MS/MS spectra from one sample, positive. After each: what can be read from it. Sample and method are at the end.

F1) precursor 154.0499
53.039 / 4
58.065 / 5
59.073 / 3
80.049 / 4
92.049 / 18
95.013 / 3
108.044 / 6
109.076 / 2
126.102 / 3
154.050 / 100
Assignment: Ion C7H8NO3+, likely [M+H]+ of C7H7NO3; structure open. (p = 0.93). It comes off at 589 s.

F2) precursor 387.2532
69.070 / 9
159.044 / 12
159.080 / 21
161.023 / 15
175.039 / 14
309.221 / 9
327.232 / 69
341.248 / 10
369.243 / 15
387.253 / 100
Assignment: Ion formula C24H35O4+; adduct and structure open. (p = 0.99). It comes off at 623 s.

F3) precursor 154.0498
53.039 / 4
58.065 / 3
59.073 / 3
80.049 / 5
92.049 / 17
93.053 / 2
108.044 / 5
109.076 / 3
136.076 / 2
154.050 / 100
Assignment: Main product ions: 108.044 C6H6NO+, 92.049 C6H6N+, 80.049 C5H6N+. Ion C7H8NO3+, likely [M+H]+ of C7H7NO3; structure open. (p = 0.93). It comes off at 575 s.

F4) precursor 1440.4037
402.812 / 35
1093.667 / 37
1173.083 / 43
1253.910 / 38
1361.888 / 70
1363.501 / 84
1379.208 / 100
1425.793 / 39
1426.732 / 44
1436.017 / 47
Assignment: No annotation. It comes off at 571 s.

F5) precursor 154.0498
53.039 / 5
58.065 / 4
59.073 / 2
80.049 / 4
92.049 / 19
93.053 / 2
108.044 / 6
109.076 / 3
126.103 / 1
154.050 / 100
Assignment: Assigned ions: 108.044 C6H6NO+, 92.049 C6H6N+. Ion C7H8NO3+, likely [M+H]+ of C7H7NO3; structure open. (p = 0.93). It comes off at 572 s.

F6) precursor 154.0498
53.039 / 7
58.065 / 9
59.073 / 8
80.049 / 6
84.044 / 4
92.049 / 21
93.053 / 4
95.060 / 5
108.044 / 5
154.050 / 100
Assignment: Assigned ions: 92.049 C6H6N+, 80.049 C5H6N+, 53.039 C4H5+. Ion C7H8NO3+, likely [M+H]+ of C7H7NO3; structure open. (p = 0.92). It comes off at 634 s.

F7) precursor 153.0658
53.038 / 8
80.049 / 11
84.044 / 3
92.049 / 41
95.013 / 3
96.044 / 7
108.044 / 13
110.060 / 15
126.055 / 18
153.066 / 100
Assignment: [M+H]+ of C7H8N2O2: N1-Methyl-2-pyridone-5-carboxamide, Cn1cc(C(N)=O)ccc1=O, or an isomer much like it. (p = 0.96). It comes off at 631 s.
Ranked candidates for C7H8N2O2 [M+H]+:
  N1-Methyl-2-pyridone-5-carboxamide, Cn1cc(C(N)=O)ccc1=O, p=0.47
  something else, p=0.53

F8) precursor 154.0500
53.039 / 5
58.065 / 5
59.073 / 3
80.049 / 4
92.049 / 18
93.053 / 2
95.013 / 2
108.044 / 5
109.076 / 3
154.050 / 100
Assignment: Assigned ions: 108.044 C6H6NO+, 92.049 C6H6N+, 80.049 C5H6N+, 53.039 C4H5+. Ion C7H8NO3+, likely [M+H]+ of C7H7NO3; structure open. (p = 0.92). It comes off at 616 s.

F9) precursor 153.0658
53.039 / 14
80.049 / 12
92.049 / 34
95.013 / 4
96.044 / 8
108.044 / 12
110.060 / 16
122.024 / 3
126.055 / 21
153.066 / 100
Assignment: [M+H]+ of C7H8N2O2: N1-Methyl-2-pyridone-5-carboxamide, Cn1cc(C(N)=O)ccc1=O, or an isomer much like it. (p = 0.97). It comes off at 614 s.
Ranked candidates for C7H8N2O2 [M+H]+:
  N1-Methyl-2-pyridone-5-carboxamide, Cn1cc(C(N)=O)ccc1=O, p=0.48
  something else, p=0.52

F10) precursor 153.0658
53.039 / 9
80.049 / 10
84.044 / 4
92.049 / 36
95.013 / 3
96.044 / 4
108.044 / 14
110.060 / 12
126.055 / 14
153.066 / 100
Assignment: C7H8N2O2, [M+H]+: Cn1ccc(=O)c(C(=N)O)c1 or an isomer (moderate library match). The spectrum does not separate it from N1-Methyl-2-pyridone-5-carboxamide (Cn1cc(C(=N)O)ccc1=O). It comes off at 584 s.

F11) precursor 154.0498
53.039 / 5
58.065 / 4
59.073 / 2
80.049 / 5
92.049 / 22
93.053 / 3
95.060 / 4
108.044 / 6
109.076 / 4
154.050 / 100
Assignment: Ion C7H8NO3+, likely [M+H]+ of C7H7NO3; structure open. (p = 0.93). It comes off at 593 s.

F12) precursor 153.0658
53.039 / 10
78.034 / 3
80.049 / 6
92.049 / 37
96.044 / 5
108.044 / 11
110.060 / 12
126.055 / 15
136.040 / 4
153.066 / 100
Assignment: Fragments: 108.044 C6H6NO+, 92.049 C6H6N+, 53.039 C4H5+. C7H8N2O2, [M+H]+: Cn1ccc(=O)c(C(=N)O)c1 or an isomer (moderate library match). It comes off at 641 s.

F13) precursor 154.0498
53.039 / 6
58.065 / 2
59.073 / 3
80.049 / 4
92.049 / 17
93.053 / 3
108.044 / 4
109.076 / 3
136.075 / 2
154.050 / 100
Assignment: Ion C7H8NO3+, likely [M+H]+ of C7H7NO3; structure open. (p = 0.93). It comes off at 582 s.

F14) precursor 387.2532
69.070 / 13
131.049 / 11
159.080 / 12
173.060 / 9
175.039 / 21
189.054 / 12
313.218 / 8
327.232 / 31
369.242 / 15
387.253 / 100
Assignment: Fragments: 369.242 C24H33O3+, 327.232 C22H31O2+, 175.039 C10H7O3+, 69.070 C5H9+. Ion formula C24H35O4+; adduct and structure open. (p = 0.98). It comes off at 628 s.

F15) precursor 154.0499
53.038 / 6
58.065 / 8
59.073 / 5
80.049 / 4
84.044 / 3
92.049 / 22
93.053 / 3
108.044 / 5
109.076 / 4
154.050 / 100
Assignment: Peaks explained: 108.044 C6H6NO+, 92.049 C6H6N+, 84.044 C4H6NO+, 80.049 C5H6N+, 53.038 C4H5+. Ion C7H8NO3+, likely [M+H]+ of C7H7NO3; structure open. (p = 0.93). It comes off at 626 s.

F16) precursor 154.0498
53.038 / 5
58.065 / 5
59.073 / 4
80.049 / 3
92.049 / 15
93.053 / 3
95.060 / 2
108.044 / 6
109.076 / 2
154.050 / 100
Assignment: Ion C7H8NO3+, likely [M+H]+ of C7H7NO3; structure open. (p = 0.93). It comes off at 596 s.

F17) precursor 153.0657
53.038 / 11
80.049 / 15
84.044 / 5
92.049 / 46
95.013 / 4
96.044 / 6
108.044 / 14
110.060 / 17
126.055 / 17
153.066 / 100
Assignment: Fragments: 108.044 C6H6NO+, 92.049 C6H6N+, 80.049 C5H6N+, 53.038 C4H5+. [M+H]+ of C7H8N2O2; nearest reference Cn1ccc(=O)c(C(=N)O)c1, or a close isomer. It comes off at 607 s.

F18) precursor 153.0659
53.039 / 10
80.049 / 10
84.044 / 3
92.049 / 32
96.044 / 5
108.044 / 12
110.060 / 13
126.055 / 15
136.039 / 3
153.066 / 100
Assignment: Peaks explained: 126.055 C6H8NO2+, 110.060 C6H8NO+, 92.049 C6H6N+. [M+H]+ of C7H8N2O2: N1-Methyl-2-pyridone-5-carboxamide, Cn1cc(C(N)=O)ccc1=O, or an isomer much like it. (p = 0.97). It comes off at 611 s.
Ranked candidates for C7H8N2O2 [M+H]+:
  N1-Methyl-2-pyridone-5-carboxamide, Cn1cc(C(N)=O)ccc1=O, p=0.48
  something else, p=0.52

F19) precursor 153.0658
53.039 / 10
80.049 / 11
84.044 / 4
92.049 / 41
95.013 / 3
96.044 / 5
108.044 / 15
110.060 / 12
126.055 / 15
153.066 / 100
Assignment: Level 3: C7H8N2O2 | [M+H]+ | Cn1ccc(=O)c(C(=N)O)c1 or isomer. It comes off at 587 s.

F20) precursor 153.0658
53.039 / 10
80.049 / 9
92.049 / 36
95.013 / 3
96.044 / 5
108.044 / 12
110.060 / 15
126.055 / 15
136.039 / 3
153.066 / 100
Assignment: [M+H]+ of C7H8N2O2: N1-Methyl-2-pyridone-5-carboxamide, Cn1cc(C(N)=O)ccc1=O, or an isomer much like it. (p = 0.97). It comes off at 590 s.
Ranked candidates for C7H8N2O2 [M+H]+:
  N1-Methyl-2-pyridone-5-carboxamide, Cn1cc(C(N)=O)ccc1=O, p=0.48
  something else, p=0.52

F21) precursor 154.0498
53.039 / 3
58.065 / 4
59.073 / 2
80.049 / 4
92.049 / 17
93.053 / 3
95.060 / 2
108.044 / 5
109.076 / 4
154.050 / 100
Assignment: Assigned ions: 108.044 C6H6NO+, 92.049 C6H6N+, 80.049 C5H6N+, 53.039 C4H5+. Ion C7H8NO3+, likely [M+H]+ of C7H7NO3; structure open. (p = 0.92). It comes off at 586 s.

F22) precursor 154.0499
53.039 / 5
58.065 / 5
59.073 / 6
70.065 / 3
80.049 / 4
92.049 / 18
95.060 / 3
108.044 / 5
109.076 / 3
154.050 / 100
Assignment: Ion C7H8NO3+, likely [M+H]+ of C7H7NO3; structure open. (p = 0.93). It comes off at 637 s.

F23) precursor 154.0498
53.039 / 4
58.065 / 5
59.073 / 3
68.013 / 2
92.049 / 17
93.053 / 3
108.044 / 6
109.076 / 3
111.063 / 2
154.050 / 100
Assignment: Ion C7H8NO3+, likely [M+H]+ of C7H7NO3; structure open. (p = 0.93). It comes off at 608 s.

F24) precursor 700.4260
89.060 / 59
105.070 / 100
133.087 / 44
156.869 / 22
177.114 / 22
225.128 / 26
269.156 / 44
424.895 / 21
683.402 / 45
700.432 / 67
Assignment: Unknown. It comes off at 606 s.

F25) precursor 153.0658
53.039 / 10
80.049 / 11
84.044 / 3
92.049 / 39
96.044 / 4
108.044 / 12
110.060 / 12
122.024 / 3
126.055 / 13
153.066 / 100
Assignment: [M+H]+ of C7H8N2O2; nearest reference Cn1ccc(=O)c(C(=N)O)c1, or a close isomer. The spectrum does not separate it from N1-Methyl-2-pyridone-5-carboxamide (Cn1cc(C(=N)O)ccc1=O). It comes off at 593 s.

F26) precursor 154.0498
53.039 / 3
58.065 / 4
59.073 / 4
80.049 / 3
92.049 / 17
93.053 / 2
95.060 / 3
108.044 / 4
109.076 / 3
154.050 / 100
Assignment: Ion C7H8NO3+, likely [M+H]+ of C7H7NO3; structure open. (p = 0.92). It comes off at 603 s.

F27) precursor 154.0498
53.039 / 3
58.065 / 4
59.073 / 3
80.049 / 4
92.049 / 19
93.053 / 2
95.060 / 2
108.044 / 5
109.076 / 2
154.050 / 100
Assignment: Ion C7H8NO3+, likely [M+H]+ of C7H7NO3; structure open. (p = 0.93). It comes off at 579 s.

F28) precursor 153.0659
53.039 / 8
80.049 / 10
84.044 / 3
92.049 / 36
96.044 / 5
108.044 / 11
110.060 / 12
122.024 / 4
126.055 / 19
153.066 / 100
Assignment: Main product ions: 126.055 C6H8NO2+, 92.049 C6H6N+. [M+H]+ of C7H8N2O2: N1-Methyl-2-pyridone-5-carboxamide, Cn1cc(C(N)=O)ccc1=O, or an isomer much like it. (p = 0.97). It comes off at 627 s.
Ranked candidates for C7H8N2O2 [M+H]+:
  N1-Methyl-2-pyridone-5-carboxamide, Cn1cc(C(N)=O)ccc1=O, p=0.48
  something else, p=0.52

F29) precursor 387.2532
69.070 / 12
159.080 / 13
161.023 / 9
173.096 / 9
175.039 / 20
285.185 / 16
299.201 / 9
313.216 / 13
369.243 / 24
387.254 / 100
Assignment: Peaks explained: 369.243 C24H33O3+, 313.216 C21H29O2+, 285.185 C19H25O2+, 175.039 C10H7O3+, 159.080 C11H11O+, 69.070 C5H9+. Ion formula C24H35O4+; adduct and structure open. (p = 0.99). It comes off at 633 s.

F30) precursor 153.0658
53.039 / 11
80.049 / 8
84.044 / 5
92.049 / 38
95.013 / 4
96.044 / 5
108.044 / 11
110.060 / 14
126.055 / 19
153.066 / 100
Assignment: [M+H]+ of C7H8N2O2: N1-Methyl-2-pyridone-5-carboxamide, Cn1cc(C(N)=O)ccc1=O, or an isomer much like it. (p = 0.97). It comes off at 573 s.
Ranked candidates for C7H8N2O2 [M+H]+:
  N1-Methyl-2-pyridone-5-carboxamide, Cn1cc(C(N)=O)ccc1=O, p=0.48
  something else, p=0.52

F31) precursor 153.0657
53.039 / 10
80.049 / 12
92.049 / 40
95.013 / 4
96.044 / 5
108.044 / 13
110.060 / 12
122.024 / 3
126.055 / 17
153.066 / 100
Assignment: [M+H]+ of C7H8N2O2: N1-Methyl-2-pyridone-5-carboxamide, Cn1cc(C(N)=O)ccc1=O, or an isomer much like it. Likely class: Pyridines and derivatives. (p = 0.97). It comes off at 634 s.
Ranked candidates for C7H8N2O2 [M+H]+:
  N1-Methyl-2-pyridone-5-carboxamide, Cn1cc(C(N)=O)ccc1=O, p=0.48
  something else, p=0.52

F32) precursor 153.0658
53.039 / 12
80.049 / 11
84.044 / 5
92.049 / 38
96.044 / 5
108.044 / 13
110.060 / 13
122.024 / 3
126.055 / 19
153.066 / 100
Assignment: [M+H]+ of C7H8N2O2: N1-Methyl-2-pyridone-5-carboxamide, Cn1cc(C(N)=O)ccc1=O, or an isomer much like it. (p = 0.97). It comes off at 577 s.
Ranked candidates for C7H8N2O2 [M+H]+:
  N1-Methyl-2-pyridone-5-carboxamide, Cn1cc(C(N)=O)ccc1=O, p=0.48
  something else, p=0.52

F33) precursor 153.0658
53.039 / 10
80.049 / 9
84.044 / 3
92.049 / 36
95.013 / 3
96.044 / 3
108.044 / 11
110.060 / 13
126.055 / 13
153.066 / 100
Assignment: [M+H]+ of C7H8N2O2; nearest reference Cn1ccc(=O)c(C(=N)O)c1, or a close isomer. It comes off at 603 s.

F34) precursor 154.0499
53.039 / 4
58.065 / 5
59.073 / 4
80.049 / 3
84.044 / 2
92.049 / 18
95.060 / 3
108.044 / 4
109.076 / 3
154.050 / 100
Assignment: Ion C7H8NO3+, likely [M+H]+ of C7H7NO3; structure open. (p = 0.93). It comes off at 622 s.

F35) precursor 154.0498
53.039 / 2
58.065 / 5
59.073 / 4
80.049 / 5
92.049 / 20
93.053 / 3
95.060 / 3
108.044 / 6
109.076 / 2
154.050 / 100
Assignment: Ion C7H8NO3+, likely [M+H]+ of C7H7NO3; structure open. (p = 0.93). It comes off at 619 s.

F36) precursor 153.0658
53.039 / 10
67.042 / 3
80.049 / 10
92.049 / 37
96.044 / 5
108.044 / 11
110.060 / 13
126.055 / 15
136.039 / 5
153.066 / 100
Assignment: [M+H]+ of C7H8N2O2: N1-Methyl-2-pyridone-5-carboxamide, Cn1cc(C(N)=O)ccc1=O, or an isomer much like it. (p = 0.96). It comes off at 580 s.
Ranked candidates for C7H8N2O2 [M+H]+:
  N1-Methyl-2-pyridone-5-carboxamide, Cn1cc(C(N)=O)ccc1=O, p=0.48
  something else, p=0.52

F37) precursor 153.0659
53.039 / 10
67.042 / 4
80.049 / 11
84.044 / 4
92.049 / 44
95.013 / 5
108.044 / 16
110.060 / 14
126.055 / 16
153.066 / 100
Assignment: [M+H]+ of C7H8N2O2; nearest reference N=C(O)c1cn(C)ccc1=O, or a close isomer. Alternative with the same formula: N1-Methyl-2-pyridone-5-carboxamide (Cn1cc(C(=N)O)ccc1=O). It comes off at 637 s.

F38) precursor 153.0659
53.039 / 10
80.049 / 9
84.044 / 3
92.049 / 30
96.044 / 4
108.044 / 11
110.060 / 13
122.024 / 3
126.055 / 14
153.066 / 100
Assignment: Main product ions: 108.044 C6H6NO+, 92.049 C6H6N+. [M+H]+ of C7H8N2O2; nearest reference c1(=O)ccn(C)cc1C(=N)O, or a close isomer. It comes off at 624 s.

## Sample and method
Mass spectrometer: Orbitrap Fusion Lumos
Run details: run type: blank; method: C18 reverse phase, positive ESI, Orbitrap Fusion Lumos
Dataset: Bile salt hydrolase Inhibitor (GR-7) and Cholic acid (CA)/Deoxycholic Acid (DCA) treated Bifidobacterium Samples
Keywords: Bifidobacterium, Bile Acids, GR-7
Repository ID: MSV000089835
